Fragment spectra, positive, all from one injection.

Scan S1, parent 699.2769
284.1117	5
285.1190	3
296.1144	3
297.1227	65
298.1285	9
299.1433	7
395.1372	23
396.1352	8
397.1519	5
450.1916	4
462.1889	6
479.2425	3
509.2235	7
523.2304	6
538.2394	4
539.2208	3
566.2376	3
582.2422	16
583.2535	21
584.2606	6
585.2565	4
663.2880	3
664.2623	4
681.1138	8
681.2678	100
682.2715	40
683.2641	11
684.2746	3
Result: Best formula C35H33F3N10O3 as [M+H]+; not identified further. Retention 237 s.
Peaks:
681.2678 C35H32F3N10O2+ loss of H2O
683.2641 C35H32F3N9O3+•

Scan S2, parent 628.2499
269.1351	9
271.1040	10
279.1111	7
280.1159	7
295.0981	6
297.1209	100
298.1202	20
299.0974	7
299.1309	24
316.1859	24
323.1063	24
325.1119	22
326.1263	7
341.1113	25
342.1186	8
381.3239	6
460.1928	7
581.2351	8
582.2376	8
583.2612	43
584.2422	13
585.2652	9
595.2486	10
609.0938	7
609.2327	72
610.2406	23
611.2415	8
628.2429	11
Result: Formula only (level 4): C31H36F2N5O5P, [M+H]+. Retention 270 s.
Peaks:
581.2351 C30H35FN4O5P+ loss of CH2FN
584.2422 C29H36FN5O5P+ loss of C2HF
595.2486 C31H37FN4O5P+ loss of FN
609.2327 C31H34F2N5O4P+•
610.2406 C31H35F2N5O4P+ loss of H2O

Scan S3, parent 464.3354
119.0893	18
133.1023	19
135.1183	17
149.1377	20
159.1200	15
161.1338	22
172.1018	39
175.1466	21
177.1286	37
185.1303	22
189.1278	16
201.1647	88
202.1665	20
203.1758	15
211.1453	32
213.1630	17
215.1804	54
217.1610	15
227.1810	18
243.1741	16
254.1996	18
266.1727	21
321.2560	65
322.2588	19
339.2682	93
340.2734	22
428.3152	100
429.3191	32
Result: [M+H]+ of C27H45NO5: Ala-DCA, CC(NC(=O)CCC(C)C1CCC2C3CCC4CC(O)CCC4(C)C3CC(O)C12C)C(=O)O, or an isomer much like it. Likely class: Steroids and steroid derivatives. (p = 0.92). Retention 312 s.
Peaks:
133.1023 C10H13+
135.1183 C10H15+
161.1338 C12H17+
177.1286 C12H17O+
189.1278 C13H17O+
201.1647 C15H21+
215.1804 C16H23+
227.1810 C17H23+
243.1741 C17H23O+
339.2682 C24H35O+
428.3152 C27H42NO3+ loss of 2 H2O

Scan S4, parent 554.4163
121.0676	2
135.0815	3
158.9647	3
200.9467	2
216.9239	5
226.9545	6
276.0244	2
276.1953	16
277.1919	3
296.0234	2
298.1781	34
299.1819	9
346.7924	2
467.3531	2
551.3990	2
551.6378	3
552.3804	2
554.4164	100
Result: C33H57NNaO4+; most likely C33H57NO4 as [M+Na]+. No structure assigned. (p = 0.94). Retention 520 s.
Peaks:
135.0815 C9H11O+
298.1781 C17H25NNaO2+
554.4164 C33H57NNaO4+ precursor

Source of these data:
Source given for the study: animalia
MS platform: maXis
Preparation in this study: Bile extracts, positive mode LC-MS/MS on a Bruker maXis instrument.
Method: positive mode LC-MS/MS, maXis
Material: bile
Study: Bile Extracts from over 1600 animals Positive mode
Tags: Bile Acids, Animals, Bile Salts
Accession: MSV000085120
